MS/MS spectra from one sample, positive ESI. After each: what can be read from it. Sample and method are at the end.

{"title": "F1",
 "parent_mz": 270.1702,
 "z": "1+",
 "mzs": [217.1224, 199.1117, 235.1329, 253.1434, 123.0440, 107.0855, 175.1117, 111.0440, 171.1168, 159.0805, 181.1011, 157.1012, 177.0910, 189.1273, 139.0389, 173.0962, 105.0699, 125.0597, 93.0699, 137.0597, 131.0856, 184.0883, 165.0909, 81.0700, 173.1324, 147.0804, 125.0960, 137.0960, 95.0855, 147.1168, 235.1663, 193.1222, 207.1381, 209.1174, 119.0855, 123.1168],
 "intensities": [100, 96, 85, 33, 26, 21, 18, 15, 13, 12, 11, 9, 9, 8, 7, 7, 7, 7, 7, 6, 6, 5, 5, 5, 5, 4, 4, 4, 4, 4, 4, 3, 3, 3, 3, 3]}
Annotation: Ion C14H24NO4+, likely [M+NH4]+ of C14H20O4; structure open. Estimated probability 0.99. tR 6.9 min.
Peak formulas, by exact mass: 81.0700 = C6H9+ | 93.0699 = C7H9+ | 105.0699 = C8H9+ | 107.0855 = C8H11+ | 111.0440 = C6H7O2+ | 123.0440 = C7H7O2+ | 125.0597 = C7H9O2+ | 125.0960 = C8H13O+ | 131.0856 = C10H11+ | 137.0597 = C8H9O2+ | 137.0960 = C9H13O+ | 139.0389 = C7H7O3+ | 147.0804 = C10H11O+ | 157.1012 = C12H13+ | 159.0805 = C11H11O+ | 165.0909 = C10H13O2+ | 171.1168 = C13H15+ (loss of CH9NO4) | 173.0962 = C12H13O+ (loss of C2H11NO3) | 173.1324 = C13H17+ (loss of CH7NO4) | 175.1117 = C12H15O+ (loss of C2H9NO3) | 177.0910 = C11H13O2+ (loss of C3H11NO2) | 181.1011 = C14H13+ (loss of H11NO4) | 189.1273 = C13H17O+ (loss of CH7NO3) | 199.1117 = C14H15O+ (loss of H9NO3) | 217.1224 = C14H17O2+ (loss of 2 H2O + NH3) | 235.1329 = C14H19O3+ (loss of H2O + NH3) | 253.1434 = C14H21O4+ (loss of NH3)

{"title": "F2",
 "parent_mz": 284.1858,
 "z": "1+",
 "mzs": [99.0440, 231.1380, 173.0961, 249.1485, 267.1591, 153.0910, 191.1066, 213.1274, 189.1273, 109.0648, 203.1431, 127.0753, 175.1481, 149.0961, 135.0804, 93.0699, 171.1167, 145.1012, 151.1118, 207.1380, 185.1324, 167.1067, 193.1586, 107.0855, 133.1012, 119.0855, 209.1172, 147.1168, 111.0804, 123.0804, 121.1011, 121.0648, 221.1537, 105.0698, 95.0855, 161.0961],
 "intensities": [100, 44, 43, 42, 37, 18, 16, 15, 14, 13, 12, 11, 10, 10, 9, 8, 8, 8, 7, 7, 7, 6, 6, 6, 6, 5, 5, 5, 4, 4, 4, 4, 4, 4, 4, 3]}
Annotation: Ion C15H26NO4+, likely [M+NH4]+ of C15H22O4; structure open. Estimated probability 0.99. tR 6.9 min.
Peak formulas, by exact mass: 93.0699 = C7H9+ | 99.0440 = C5H7O2+ | 107.0855 = C8H11+ | 109.0648 = C7H9O+ | 111.0804 = C7H11O+ | 119.0855 = C9H11+ | 127.0753 = C7H11O2+ | 145.1012 = C11H13+ | 147.1168 = C11H15+ | 151.1118 = C10H15O+ | 153.0910 = C9H13O2+ | 167.1067 = C10H15O2+ | 171.1167 = C13H15+ | 173.0961 = C12H13O+ | 175.1481 = C13H19+ | 185.1324 = C14H17+ (loss of CH9NO4) | 189.1273 = C13H17O+ (loss of C2H9NO3) | 191.1066 = C12H15O2+ (loss of C3H11NO2) | 193.1586 = C13H21O+ (loss of C2H5NO3) | 203.1431 = C14H19O+ (loss of CH7NO3) | 207.1380 = C13H19O2+ (loss of C2H7NO2) | 209.1172 = C12H17O3+ (loss of C3H9NO) | 213.1274 = C15H17O+ (loss of H9NO3) | 231.1380 = C15H19O2+ (loss of 2 H2O + NH3) | 249.1485 = C15H21O3+ (loss of H2O + NH3) | 267.1591 = C15H23O4+ (loss of NH3)

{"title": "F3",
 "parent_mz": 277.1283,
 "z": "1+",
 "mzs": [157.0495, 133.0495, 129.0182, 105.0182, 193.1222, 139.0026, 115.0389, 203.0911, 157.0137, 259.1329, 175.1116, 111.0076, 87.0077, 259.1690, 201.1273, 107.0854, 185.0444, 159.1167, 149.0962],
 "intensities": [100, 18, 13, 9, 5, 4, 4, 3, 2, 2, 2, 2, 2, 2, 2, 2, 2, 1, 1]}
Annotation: [M+H]+ of Triethyl citrate (C12H20O7); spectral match. CCOC(=O)CC(O)(CC(=O)OCC)C(=O)OCC. Belongs to Carboxylic acids and derivatives. tR 7.0 min.
Peak formulas, by exact mass: 87.0077 = C3H3O3+ | 105.0182 = C3H5O4+ | 111.0076 = C5H3O3+ | 115.0389 = C5H7O3+ | 129.0182 = C5H5O4+ | 133.0495 = C5H9O4+ | 157.0495 = C7H9O4+ | 203.0911 = C9H15O5+ (loss of C3H6O2)

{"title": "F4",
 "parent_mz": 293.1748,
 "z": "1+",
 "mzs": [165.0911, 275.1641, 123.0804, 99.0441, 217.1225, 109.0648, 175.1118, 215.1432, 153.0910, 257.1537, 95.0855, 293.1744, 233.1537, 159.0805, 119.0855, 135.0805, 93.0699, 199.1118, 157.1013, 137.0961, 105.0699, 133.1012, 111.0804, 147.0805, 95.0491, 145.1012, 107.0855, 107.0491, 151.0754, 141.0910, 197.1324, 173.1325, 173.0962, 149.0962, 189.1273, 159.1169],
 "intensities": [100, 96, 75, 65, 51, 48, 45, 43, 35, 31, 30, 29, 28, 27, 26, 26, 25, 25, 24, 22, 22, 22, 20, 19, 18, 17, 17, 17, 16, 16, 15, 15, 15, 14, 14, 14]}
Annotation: Ion formula C17H25O4+; adduct and structure open. Estimated probability 1.00. tR 7.0 min.
Peak formulas, by exact mass: 93.0699 = C7H9+ | 95.0491 = C6H7O+ | 95.0855 = C7H11+ | 99.0441 = C5H7O2+ | 105.0699 = C8H9+ | 107.0491 = C7H7O+ | 107.0855 = C8H11+ | 109.0648 = C7H9O+ | 111.0804 = C7H11O+ | 119.0855 = C9H11+ | 137.0961 = C9H13O+ | 141.0910 = C8H13O2+ | 145.1012 = C11H13+ | 147.0805 = C10H11O+ | 151.0754 = C9H11O2+ | 153.0910 = C9H13O2+ | 157.1013 = C12H13+ | 159.0805 = C11H11O+ | 159.1169 = C12H15+ | 165.0911 = C10H13O2+ | 173.0962 = C12H13O+ | 173.1325 = C13H17+ | 175.1118 = C12H15O+ | 189.1273 = C13H17O+ | 197.1324 = C15H17+ (loss of C2H8O4) | 199.1118 = C14H15O+ (loss of C3H10O3) | 215.1432 = C15H19O+ (loss of C2H6O3) | 217.1225 = C14H17O2+ (loss of C3H8O2) | 233.1537 = C15H21O2+ (loss of C2H4O2) | 257.1537 = C17H21O2+ (loss of 2 H2O) | 275.1641 = C17H23O3+ (loss of H2O) | 293.1744 = C17H25O4+ precursor

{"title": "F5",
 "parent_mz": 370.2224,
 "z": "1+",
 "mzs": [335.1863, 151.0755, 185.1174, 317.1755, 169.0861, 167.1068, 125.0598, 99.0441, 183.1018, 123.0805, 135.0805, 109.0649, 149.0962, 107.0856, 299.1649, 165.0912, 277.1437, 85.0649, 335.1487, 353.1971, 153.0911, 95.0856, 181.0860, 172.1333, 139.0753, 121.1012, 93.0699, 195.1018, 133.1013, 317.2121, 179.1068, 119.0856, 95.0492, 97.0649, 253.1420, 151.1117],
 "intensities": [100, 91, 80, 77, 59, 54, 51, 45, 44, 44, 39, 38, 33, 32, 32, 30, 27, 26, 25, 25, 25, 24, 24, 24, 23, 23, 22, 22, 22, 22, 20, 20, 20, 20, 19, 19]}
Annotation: Ion formula C19H32NO6+; adduct and structure open. Estimated probability 1.00. tR 7.0 min.
Peak formulas, by exact mass: 85.0649 = C5H9O+ | 93.0699 = C7H9+ | 95.0492 = C6H7O+ | 95.0856 = C7H11+ | 97.0649 = C6H9O+ | 99.0441 = C5H7O2+ | 107.0856 = C8H11+ | 109.0649 = C7H9O+ | 119.0856 = C9H11+ | 125.0598 = C7H9O2+ | 139.0753 = C8H11O2+ | 151.0755 = C9H11O2+ | 151.1117 = C10H15O+ | 153.0911 = C9H13O2+ | 165.0912 = C10H13O2+ | 167.1068 = C10H15O2+ | 169.0861 = C9H13O3+ | 172.1333 = C9H18NO2+ | 179.1068 = C11H15O2+ | 181.0860 = C10H13O3+ | 183.1018 = C10H15O3+ | 185.1174 = C10H17O3+ | 195.1018 = C11H15O3+ | 277.1437 = C16H21O4+ (loss of C3H11NO2) | 299.1649 = C19H23O3+ (loss of H9NO3) | 317.1755 = C19H25O4+ (loss of 2 H2O + NH3) | 335.1863 = C19H27O5+ (loss of H2O + NH3) | 353.1971 = C19H29O6+ (loss of NH3)

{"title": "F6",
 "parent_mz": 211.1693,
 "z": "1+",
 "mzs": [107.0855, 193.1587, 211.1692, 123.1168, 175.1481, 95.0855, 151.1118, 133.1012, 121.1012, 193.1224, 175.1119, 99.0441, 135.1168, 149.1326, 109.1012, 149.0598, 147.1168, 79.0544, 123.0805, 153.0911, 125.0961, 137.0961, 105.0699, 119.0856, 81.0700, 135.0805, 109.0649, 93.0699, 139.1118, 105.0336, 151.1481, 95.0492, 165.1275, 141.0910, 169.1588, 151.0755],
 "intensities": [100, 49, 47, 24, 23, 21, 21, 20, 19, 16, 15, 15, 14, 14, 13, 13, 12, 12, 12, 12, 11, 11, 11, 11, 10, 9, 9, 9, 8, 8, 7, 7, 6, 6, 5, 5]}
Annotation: Ion C13H23O2+, likely [M+H]+ of C13H22O2; structure open. Estimated probability 0.82. tR 7.1 min.
Peak formulas, by exact mass: 79.0544 = C6H7+ | 81.0700 = C6H9+ | 93.0699 = C7H9+ | 95.0492 = C6H7O+ | 95.0855 = C7H11+ | 99.0441 = C5H7O2+ | 105.0699 = C8H9+ | 107.0855 = C8H11+ | 109.0649 = C7H9O+ | 109.1012 = C8H13+ | 123.1168 = C9H15+ (loss of C4H8O2) | 125.0961 = C8H13O+ (loss of C5H10O) | 135.1168 = C10H15+ (loss of C3H8O2) | 137.0961 = C9H13O+ (loss of C4H10O) | 139.1118 = C9H15O+ (loss of C4H8O) | 141.0910 = C8H13O2+ (loss of C5H10) | 147.1168 = C11H15+ (loss of C2H8O2) | 149.1326 = C11H17+ (loss of C2H6O2) | 151.1118 = C10H15O+ (loss of C3H8O) | 151.1481 = C11H19+ (loss of C2H4O2) | 153.0911 = C9H13O2+ (loss of C4H10) | 165.1275 = C11H17O+ (loss of C2H6O) | 169.1588 = C11H21O+ (loss of C2H2O) | 175.1481 = C13H19+ (loss of 2 H2O) | 193.1587 = C13H21O+ (loss of H2O) | 211.1692 = C13H23O2+ precursor

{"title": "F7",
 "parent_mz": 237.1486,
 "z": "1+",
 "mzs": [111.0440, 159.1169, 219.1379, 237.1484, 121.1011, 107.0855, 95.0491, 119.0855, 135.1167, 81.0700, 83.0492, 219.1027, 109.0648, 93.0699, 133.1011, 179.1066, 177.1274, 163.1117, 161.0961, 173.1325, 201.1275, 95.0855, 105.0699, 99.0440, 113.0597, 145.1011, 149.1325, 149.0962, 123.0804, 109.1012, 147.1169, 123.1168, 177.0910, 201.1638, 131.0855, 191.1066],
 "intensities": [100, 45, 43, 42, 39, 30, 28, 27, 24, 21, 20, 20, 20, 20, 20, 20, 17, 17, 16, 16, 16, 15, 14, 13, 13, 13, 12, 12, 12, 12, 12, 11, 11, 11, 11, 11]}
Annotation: Ion C14H21O3+, likely [M+H]+ of C14H20O3; structure open. Estimated probability 0.87. tR 7.1 min.
Peak formulas, by exact mass: 81.0700 = C6H9+ | 83.0492 = C5H7O+ | 93.0699 = C7H9+ | 95.0491 = C6H7O+ | 95.0855 = C7H11+ | 99.0440 = C5H7O2+ | 105.0699 = C8H9+ | 107.0855 = C8H11+ | 109.0648 = C7H9O+ | 109.1012 = C8H13+ | 111.0440 = C6H7O2+ | 113.0597 = C6H9O2+ | 119.0855 = C9H11+ | 123.1168 = C9H15+ | 131.0855 = C10H11+ | 135.1167 = C10H15+ | 145.1011 = C11H13+ (loss of C3H8O3) | 147.1169 = C11H15+ (loss of C3H6O3) | 149.1325 = C11H17+ (loss of C3H4O3) | 159.1169 = C12H15+ (loss of C2H6O3) | 161.0961 = C11H13O+ (loss of C3H8O2) | 163.1117 = C11H15O+ (loss of C3H6O2) | 173.1325 = C13H17+ (loss of CH2O2 + H2O) | 177.0910 = C11H13O2+ (loss of C3H8O) | 177.1274 = C12H17O+ (loss of C2H4O2) | 179.1066 = C11H15O2+ (loss of C3H6O) | 191.1066 = C12H15O2+ (loss of C2H6O) | 201.1275 = C14H17O+ (loss of 2 H2O) | 219.1379 = C14H19O2+ (loss of H2O) | 237.1484 = C14H21O3+ precursor

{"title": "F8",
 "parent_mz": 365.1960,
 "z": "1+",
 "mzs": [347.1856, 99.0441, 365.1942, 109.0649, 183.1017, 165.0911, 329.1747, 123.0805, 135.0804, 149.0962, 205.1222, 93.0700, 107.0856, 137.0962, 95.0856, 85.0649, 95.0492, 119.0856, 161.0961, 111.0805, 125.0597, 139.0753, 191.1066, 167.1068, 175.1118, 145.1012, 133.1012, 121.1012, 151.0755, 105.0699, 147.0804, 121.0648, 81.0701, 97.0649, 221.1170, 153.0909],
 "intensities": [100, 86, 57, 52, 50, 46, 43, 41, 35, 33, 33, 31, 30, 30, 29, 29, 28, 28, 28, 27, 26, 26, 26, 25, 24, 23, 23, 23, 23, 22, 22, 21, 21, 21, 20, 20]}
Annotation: Ion formula C20H29O6+; adduct and structure open. Estimated probability 0.98. tR 7.1 min.
Peak formulas, by exact mass: 81.0701 = C6H9+ | 85.0649 = C5H9O+ | 93.0700 = C7H9+ | 95.0492 = C6H7O+ | 95.0856 = C7H11+ | 97.0649 = C6H9O+ | 99.0441 = C5H7O2+ | 105.0699 = C8H9+ | 107.0856 = C8H11+ | 109.0649 = C7H9O+ | 111.0805 = C7H11O+ | 119.0856 = C9H11+ | 121.0648 = C8H9O+ | 125.0597 = C7H9O2+ | 137.0962 = C9H13O+ | 139.0753 = C8H11O2+ | 145.1012 = C11H13+ | 147.0804 = C10H11O+ | 151.0755 = C9H11O2+ | 153.0909 = C9H13O2+ | 161.0961 = C11H13O+ | 165.0911 = C10H13O2+ | 167.1068 = C10H15O2+ | 175.1118 = C12H15O+ | 183.1017 = C10H15O3+ | 191.1066 = C12H15O2+ | 205.1222 = C13H17O2+ | 221.1170 = C13H17O3+ | 329.1747 = C20H25O4+ (loss of 2 H2O) | 347.1856 = C20H27O5+ (loss of H2O) | 365.1942 = C20H29O6+ precursor

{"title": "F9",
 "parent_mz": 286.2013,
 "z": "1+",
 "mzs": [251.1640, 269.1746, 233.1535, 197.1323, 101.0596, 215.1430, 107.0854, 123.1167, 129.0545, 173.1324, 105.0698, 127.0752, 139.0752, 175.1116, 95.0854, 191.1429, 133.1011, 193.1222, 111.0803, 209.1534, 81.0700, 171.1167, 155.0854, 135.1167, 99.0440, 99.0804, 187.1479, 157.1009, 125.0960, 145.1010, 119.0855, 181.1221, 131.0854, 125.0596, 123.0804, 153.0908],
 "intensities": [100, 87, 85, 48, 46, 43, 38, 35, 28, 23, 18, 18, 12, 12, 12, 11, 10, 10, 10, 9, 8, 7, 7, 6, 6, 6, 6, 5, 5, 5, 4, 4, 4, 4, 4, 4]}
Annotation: Ion formula C15H28NO4+; adduct and structure open. Estimated probability 1.00. tR 7.1 min.
Peak formulas, by exact mass: 81.0700 = C6H9+ | 95.0854 = C7H11+ | 99.0440 = C5H7O2+ | 99.0804 = C6H11O+ | 101.0596 = C5H9O2+ | 105.0698 = C8H9+ | 107.0854 = C8H11+ | 111.0803 = C7H11O+ | 119.0855 = C9H11+ | 123.1167 = C9H15+ | 125.0596 = C7H9O2+ | 125.0960 = C8H13O+ | 127.0752 = C7H11O2+ | 129.0545 = C6H9O3+ | 131.0854 = C10H11+ | 135.1167 = C10H15+ | 139.0752 = C8H11O2+ | 145.1010 = C11H13+ | 155.0854 = C12H11+ | 157.1009 = C12H13+ | 171.1167 = C13H15+ | 173.1324 = C13H17+ | 175.1116 = C12H15O+ | 181.1221 = C11H17O2+ | 187.1479 = C14H19+ (loss of CH9NO4) | 191.1429 = C13H19O+ (loss of C2H9NO3) | 193.1222 = C12H17O2+ (loss of C3H11NO2) | 197.1323 = C15H17+ (loss of H11NO4) | 209.1534 = C13H21O2+ (loss of C2H7NO2) | 215.1430 = C15H19O+ (loss of H9NO3) | 233.1535 = C15H21O2+ (loss of 2 H2O + NH3) | 251.1640 = C15H23O3+ (loss of H2O + NH3) | 269.1746 = C15H25O4+ (loss of NH3)

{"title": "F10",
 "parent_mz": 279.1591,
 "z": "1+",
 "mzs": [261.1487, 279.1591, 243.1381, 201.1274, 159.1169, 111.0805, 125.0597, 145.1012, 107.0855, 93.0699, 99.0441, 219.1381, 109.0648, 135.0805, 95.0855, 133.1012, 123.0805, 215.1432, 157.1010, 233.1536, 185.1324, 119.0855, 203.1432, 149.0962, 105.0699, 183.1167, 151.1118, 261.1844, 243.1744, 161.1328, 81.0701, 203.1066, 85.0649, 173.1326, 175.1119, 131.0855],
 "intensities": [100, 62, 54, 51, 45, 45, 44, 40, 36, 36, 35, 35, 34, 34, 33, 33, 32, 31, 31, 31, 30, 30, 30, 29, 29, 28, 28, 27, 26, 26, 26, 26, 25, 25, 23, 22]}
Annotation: Ion formula C16H23O4+; adduct and structure open. Estimated probability 1.00. tR 7.2 min.
Peak formulas, by exact mass: 81.0701 = C6H9+ | 85.0649 = C5H9O+ | 93.0699 = C7H9+ | 95.0855 = C7H11+ | 99.0441 = C5H7O2+ | 105.0699 = C8H9+ | 107.0855 = C8H11+ | 109.0648 = C7H9O+ | 111.0805 = C7H11O+ | 119.0855 = C9H11+ | 125.0597 = C7H9O2+ | 131.0855 = C10H11+ | 145.1012 = C11H13+ | 151.1118 = C10H15O+ | 157.1010 = C12H13+ | 159.1169 = C12H15+ | 161.1328 = C12H17+ | 173.1326 = C13H17+ | 175.1119 = C12H15O+ | 183.1167 = C14H15+ (loss of C2H8O4) | 185.1324 = C14H17+ (loss of C2H6O4) | 201.1274 = C14H17O+ (loss of C2H6O3) | 203.1066 = C13H15O2+ (loss of C3H8O2) | 203.1432 = C14H19O+ (loss of C2H4O3) | 215.1432 = C15H19O+ (loss of CH2O2 + H2O) | 219.1381 = C14H19O2+ (loss of C2H4O2) | 233.1536 = C15H21O2+ (loss of CH2O2) | 243.1381 = C16H19O2+ (loss of 2 H2O) | 261.1487 = C16H21O3+ (loss of H2O) | 279.1591 = C16H23O4+ precursor

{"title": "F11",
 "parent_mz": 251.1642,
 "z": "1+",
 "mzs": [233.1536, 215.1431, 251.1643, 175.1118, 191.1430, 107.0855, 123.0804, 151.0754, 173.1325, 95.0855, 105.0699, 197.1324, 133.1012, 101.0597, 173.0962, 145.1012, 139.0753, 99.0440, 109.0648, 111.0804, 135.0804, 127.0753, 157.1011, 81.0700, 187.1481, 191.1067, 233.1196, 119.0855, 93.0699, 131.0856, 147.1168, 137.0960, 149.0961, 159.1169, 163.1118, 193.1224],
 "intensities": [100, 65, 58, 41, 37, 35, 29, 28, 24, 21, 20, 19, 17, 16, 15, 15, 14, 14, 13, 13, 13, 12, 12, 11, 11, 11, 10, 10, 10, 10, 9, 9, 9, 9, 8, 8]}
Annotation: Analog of 7-methylidene-10-oxo-4-propan-2-ylundec-5-enoic acid (C=C(C=CC(CCC(=O)O)C(C)C)CCC(C)=O); mass difference -2.0157, -H2. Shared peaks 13, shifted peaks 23. Formula C15H22O3, [M+H]+. The scaffold is a hypothesis. May be an in-source fragment of F9. tR 7.2 min.
Peak formulas, by exact mass: 81.0700 = C6H9+ | 93.0699 = C7H9+ | 95.0855 = C7H11+ | 99.0440 = C5H7O2+ | 101.0597 = C5H9O2+ | 105.0699 = C8H9+ | 107.0855 = C8H11+ | 109.0648 = C7H9O+ | 111.0804 = C7H11O+ | 119.0855 = C9H11+ | 127.0753 = C7H11O2+ | 131.0856 = C10H11+ | 137.0960 = C9H13O+ | 139.0753 = C8H11O2+ | 145.1012 = C11H13+ | 147.1168 = C11H15+ | 151.0754 = C9H11O2+ | 157.1011 = C12H13+ (loss of C3H10O3) | 159.1169 = C12H15+ (loss of C3H8O3) | 173.0962 = C12H13O+ (loss of C3H10O2) | 173.1325 = C13H17+ (loss of C2H6O3) | 175.1118 = C12H15O+ (loss of C3H8O2) | 187.1481 = C14H19+ (loss of CH2O2 + H2O) | 191.1430 = C13H19O+ (loss of C2H4O2) | 193.1224 = C12H17O2+ (loss of C3H6O) | 197.1324 = C15H17+ (loss of 3 H2O) | 215.1431 = C15H19O+ (loss of 2 H2O) | 233.1536 = C15H21O2+ (loss of H2O) | 251.1643 = C15H23O3+ precursor

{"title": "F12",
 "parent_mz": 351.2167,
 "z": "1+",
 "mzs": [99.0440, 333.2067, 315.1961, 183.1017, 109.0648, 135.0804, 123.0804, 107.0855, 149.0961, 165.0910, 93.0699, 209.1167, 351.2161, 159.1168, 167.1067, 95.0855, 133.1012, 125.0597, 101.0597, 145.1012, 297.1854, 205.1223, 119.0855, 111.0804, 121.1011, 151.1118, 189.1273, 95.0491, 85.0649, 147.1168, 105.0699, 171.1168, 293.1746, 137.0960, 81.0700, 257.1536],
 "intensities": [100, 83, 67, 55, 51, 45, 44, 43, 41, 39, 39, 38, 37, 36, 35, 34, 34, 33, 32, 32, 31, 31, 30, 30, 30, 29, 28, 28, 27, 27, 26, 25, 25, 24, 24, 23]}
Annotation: Ion formula C20H31O5+; adduct and structure open. Estimated probability 1.00. tR 7.2 min.
Peak formulas, by exact mass: 81.0700 = C6H9+ | 85.0649 = C5H9O+ | 93.0699 = C7H9+ | 95.0491 = C6H7O+ | 95.0855 = C7H11+ | 99.0440 = C5H7O2+ | 101.0597 = C5H9O2+ | 105.0699 = C8H9+ | 107.0855 = C8H11+ | 109.0648 = C7H9O+ | 111.0804 = C7H11O+ | 119.0855 = C9H11+ | 125.0597 = C7H9O2+ | 137.0960 = C9H13O+ | 145.1012 = C11H13+ | 147.1168 = C11H15+ | 151.1118 = C10H15O+ | 159.1168 = C12H15+ | 165.0910 = C10H13O2+ | 167.1067 = C10H15O2+ | 171.1168 = C13H15+ | 183.1017 = C10H15O3+ | 189.1273 = C13H17O+ | 205.1223 = C13H17O2+ | 209.1167 = C12H17O3+ | 257.1536 = C17H21O2+ (loss of C3H10O3) | 293.1746 = C17H25O4+ (loss of C3H6O) | 297.1854 = C20H25O2+ (loss of 3 H2O) | 315.1961 = C20H27O3+ (loss of 2 H2O) | 333.2067 = C20H29O4+ (loss of H2O) | 351.2161 = C20H31O5+ precursor

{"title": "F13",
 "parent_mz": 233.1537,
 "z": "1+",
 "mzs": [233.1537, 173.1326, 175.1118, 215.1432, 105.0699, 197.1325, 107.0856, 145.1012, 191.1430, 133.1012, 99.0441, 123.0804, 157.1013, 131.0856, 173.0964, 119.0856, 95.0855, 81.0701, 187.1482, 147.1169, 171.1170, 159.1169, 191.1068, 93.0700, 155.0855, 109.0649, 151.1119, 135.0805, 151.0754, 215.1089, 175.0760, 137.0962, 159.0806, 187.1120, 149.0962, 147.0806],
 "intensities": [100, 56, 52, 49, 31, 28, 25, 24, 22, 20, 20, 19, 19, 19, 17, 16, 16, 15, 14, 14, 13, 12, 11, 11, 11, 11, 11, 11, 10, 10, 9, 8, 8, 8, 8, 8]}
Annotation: Ion formula C15H21O2+; adduct and structure open. Estimated probability 1.00. Possibly an in-source product of F9. tR 7.2 min.
Peak formulas, by exact mass: 81.0701 = C6H9+ | 93.0700 = C7H9+ | 95.0855 = C7H11+ | 99.0441 = C5H7O2+ | 105.0699 = C8H9+ | 107.0856 = C8H11+ | 109.0649 = C7H9O+ | 119.0856 = C9H11+ | 131.0856 = C10H11+ | 137.0962 = C9H13O+ (loss of C6H8O) | 145.1012 = C11H13+ (loss of C4H8O2) | 147.0806 = C10H11O+ (loss of C5H10O) | 147.1169 = C11H15+ (loss of C4H6O2) | 151.0754 = C9H11O2+ (loss of C6H10) | 151.1119 = C10H15O+ (loss of C5H6O) | 155.0855 = C12H11+ (loss of C3H10O2) | 157.1013 = C12H13+ (loss of C3H8O2) | 159.0806 = C11H11O+ (loss of C4H10O) | 159.1169 = C12H15+ (loss of C3H6O2) | 171.1170 = C13H15+ (loss of C2H6O2) | 173.0964 = C12H13O+ (loss of C3H8O) | 173.1326 = C13H17+ (loss of C2H4O2) | 175.0760 = C11H11O2+ (loss of C4H10) | 175.1118 = C12H15O+ (loss of C3H6O) | 187.1120 = C13H15O+ (loss of C2H6O) | 187.1482 = C14H19+ (loss of CH2O2) | 191.1068 = C12H15O2+ (loss of C3H6) | 191.1430 = C13H19O+ (loss of C2H2O) | 197.1325 = C15H17+ (loss of 2 H2O) | 215.1432 = C15H19O+ (loss of H2O) | 233.1537 = C15H21O2+ precursor

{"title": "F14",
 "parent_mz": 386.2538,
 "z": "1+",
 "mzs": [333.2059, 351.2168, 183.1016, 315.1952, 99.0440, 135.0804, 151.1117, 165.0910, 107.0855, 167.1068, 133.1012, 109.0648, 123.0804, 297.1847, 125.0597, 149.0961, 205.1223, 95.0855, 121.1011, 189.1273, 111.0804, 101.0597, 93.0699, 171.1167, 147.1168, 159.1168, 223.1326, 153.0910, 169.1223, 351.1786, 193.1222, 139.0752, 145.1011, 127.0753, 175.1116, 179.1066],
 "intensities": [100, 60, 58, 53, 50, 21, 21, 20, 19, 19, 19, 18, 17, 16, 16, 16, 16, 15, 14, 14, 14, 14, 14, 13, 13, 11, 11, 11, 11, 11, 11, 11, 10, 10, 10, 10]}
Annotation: Tentative composition C20H36NO6+. Estimated probability 0.85. tR 7.2 min.
Peak formulas, by exact mass: 93.0699 = C7H9+ | 95.0855 = C7H11+ | 99.0440 = C5H7O2+ | 101.0597 = C5H9O2+ | 107.0855 = C8H11+ | 109.0648 = C7H9O+ | 111.0804 = C7H11O+ | 125.0597 = C7H9O2+ | 127.0753 = C7H11O2+ | 139.0752 = C8H11O2+ | 145.1011 = C11H13+ | 147.1168 = C11H15+ | 151.1117 = C10H15O+ | 153.0910 = C9H13O2+ | 159.1168 = C12H15+ | 165.0910 = C10H13O2+ | 167.1068 = C10H15O2+ | 169.1223 = C10H17O2+ | 171.1167 = C13H15+ | 175.1116 = C12H15O+ | 179.1066 = C11H15O2+ | 183.1016 = C10H15O3+ | 189.1273 = C13H17O+ | 193.1222 = C12H17O2+ | 205.1223 = C13H17O2+ | 223.1326 = C13H19O3+ | 297.1847 = C20H25O2+ (loss of H11NO4) | 315.1952 = C20H27O3+ (loss of H9NO3) | 333.2059 = C20H29O4+ (loss of 2 H2O + NH3) | 351.2168 = C20H31O5+ (loss of H2O + NH3)

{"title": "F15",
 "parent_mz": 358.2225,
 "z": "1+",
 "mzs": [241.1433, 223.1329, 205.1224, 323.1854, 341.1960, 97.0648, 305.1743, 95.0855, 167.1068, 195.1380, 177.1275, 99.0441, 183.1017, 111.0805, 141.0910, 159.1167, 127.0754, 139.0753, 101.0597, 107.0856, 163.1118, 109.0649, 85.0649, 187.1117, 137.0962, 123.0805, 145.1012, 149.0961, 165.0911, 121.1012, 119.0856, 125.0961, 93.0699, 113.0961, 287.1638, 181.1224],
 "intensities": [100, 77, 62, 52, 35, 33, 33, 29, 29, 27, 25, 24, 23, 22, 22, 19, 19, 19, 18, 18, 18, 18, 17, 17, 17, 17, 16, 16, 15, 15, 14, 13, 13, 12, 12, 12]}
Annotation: Ion C18H32NO6+, likely [M+NH4]+ of C18H28O6; structure open. Estimated probability 0.99. tR 7.2 min.
Peak formulas, by exact mass: 85.0649 = C5H9O+ | 93.0699 = C7H9+ | 95.0855 = C7H11+ | 97.0648 = C6H9O+ | 99.0441 = C5H7O2+ | 101.0597 = C5H9O2+ | 107.0856 = C8H11+ | 109.0649 = C7H9O+ | 111.0805 = C7H11O+ | 113.0961 = C7H13O+ | 119.0856 = C9H11+ | 125.0961 = C8H13O+ | 127.0754 = C7H11O2+ | 137.0962 = C9H13O+ | 139.0753 = C8H11O2+ | 141.0910 = C8H13O2+ | 145.1012 = C11H13+ | 159.1167 = C12H15+ | 163.1118 = C11H15O+ | 165.0911 = C10H13O2+ | 167.1068 = C10H15O2+ | 177.1275 = C12H17O+ | 181.1224 = C11H17O2+ | 183.1017 = C10H15O3+ | 187.1117 = C13H15O+ | 195.1380 = C12H19O2+ | 223.1329 = C13H19O3+ | 241.1433 = C13H21O4+ | 287.1638 = C18H23O3+ (loss of H9NO3) | 305.1743 = C18H25O4+ (loss of 2 H2O + NH3) | 323.1854 = C18H27O5+ (loss of H2O + NH3) | 341.1960 = C18H29O6+ (loss of NH3)

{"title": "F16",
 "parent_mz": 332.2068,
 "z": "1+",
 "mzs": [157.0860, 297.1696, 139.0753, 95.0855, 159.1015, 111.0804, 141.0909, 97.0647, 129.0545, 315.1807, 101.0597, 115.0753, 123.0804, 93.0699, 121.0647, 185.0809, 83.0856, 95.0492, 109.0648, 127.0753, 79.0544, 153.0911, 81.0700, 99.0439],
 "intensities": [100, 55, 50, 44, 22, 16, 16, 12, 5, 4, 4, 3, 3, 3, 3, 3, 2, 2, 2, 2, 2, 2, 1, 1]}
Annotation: Ion C16H30NO6+, likely [M+NH4]+ of C16H26O6; structure open. Estimated probability 0.99. tR 7.2 min.
Peak formulas, by exact mass: 95.0855 = C7H11+ | 97.0647 = C6H9O+ | 111.0804 = C7H11O+ | 129.0545 = C6H9O3+ | 139.0753 = C8H11O2+ | 141.0909 = C8H13O2+ | 157.0860 = C8H13O3+ | 159.1015 = C8H15O3+ | 297.1696 = C16H25O5+ (loss of H2O + NH3)

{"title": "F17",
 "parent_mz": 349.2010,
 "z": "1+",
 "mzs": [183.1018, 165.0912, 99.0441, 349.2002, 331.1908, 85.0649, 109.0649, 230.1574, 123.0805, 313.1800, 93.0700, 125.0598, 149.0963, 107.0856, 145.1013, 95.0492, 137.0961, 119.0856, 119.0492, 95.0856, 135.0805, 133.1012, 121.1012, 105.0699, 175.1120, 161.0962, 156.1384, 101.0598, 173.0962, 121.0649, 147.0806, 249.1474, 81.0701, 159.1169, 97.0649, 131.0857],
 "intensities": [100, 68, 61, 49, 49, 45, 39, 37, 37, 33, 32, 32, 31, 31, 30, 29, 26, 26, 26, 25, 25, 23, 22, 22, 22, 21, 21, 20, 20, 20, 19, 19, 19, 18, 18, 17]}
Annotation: Ion formula C20H29O5+; adduct and structure open. Estimated probability 0.99. tR 7.2 min.
Peak formulas, by exact mass: 81.0701 = C6H9+ | 85.0649 = C5H9O+ | 93.0700 = C7H9+ | 95.0492 = C6H7O+ | 95.0856 = C7H11+ | 97.0649 = C6H9O+ | 99.0441 = C5H7O2+ | 101.0598 = C5H9O2+ | 105.0699 = C8H9+ | 107.0856 = C8H11+ | 109.0649 = C7H9O+ | 119.0492 = C8H7O+ | 119.0856 = C9H11+ | 121.0649 = C8H9O+ | 125.0598 = C7H9O2+ | 131.0857 = C10H11+ | 137.0961 = C9H13O+ | 145.1013 = C11H13+ | 147.0806 = C10H11O+ | 159.1169 = C12H15+ | 161.0962 = C11H13O+ | 165.0912 = C10H13O2+ | 173.0962 = C12H13O+ | 175.1120 = C12H15O+ | 183.1018 = C10H15O3+ | 313.1800 = C20H25O3+ (loss of 2 H2O) | 331.1908 = C20H27O4+ (loss of H2O) | 349.2002 = C20H29O5+ precursor

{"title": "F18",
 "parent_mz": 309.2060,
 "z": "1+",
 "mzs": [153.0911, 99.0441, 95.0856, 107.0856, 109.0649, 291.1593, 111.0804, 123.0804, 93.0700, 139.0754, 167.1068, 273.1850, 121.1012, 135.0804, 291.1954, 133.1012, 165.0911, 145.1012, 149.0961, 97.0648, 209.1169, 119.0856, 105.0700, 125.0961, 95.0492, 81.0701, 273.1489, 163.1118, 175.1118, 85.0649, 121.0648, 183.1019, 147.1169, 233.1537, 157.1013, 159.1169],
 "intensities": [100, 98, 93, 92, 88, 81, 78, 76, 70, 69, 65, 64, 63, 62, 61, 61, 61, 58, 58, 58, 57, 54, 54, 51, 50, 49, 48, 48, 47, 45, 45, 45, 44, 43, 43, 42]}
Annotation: Ion formula C18H29O4+; adduct and structure open. Estimated probability 1.00. tR 7.2 min.
Peak formulas, by exact mass: 81.0701 = C6H9+ | 85.0649 = C5H9O+ | 93.0700 = C7H9+ | 95.0492 = C6H7O+ | 95.0856 = C7H11+ | 97.0648 = C6H9O+ | 99.0441 = C5H7O2+ | 105.0700 = C8H9+ | 107.0856 = C8H11+ | 109.0649 = C7H9O+ | 111.0804 = C7H11O+ | 119.0856 = C9H11+ | 121.0648 = C8H9O+ | 125.0961 = C8H13O+ | 139.0754 = C8H11O2+ | 145.1012 = C11H13+ | 147.1169 = C11H15+ | 153.0911 = C9H13O2+ | 157.1013 = C12H13+ | 159.1169 = C12H15+ | 163.1118 = C11H15O+ | 165.0911 = C10H13O2+ | 167.1068 = C10H15O2+ | 175.1118 = C12H15O+ | 183.1019 = C10H15O3+ | 209.1169 = C12H17O3+ | 233.1537 = C15H21O2+ (loss of C3H8O2) | 273.1850 = C18H25O2+ (loss of 2 H2O) | 291.1954 = C18H27O3+ (loss of H2O)

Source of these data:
Source given for the study: environmental samples
MS platform: Q Exactive
Study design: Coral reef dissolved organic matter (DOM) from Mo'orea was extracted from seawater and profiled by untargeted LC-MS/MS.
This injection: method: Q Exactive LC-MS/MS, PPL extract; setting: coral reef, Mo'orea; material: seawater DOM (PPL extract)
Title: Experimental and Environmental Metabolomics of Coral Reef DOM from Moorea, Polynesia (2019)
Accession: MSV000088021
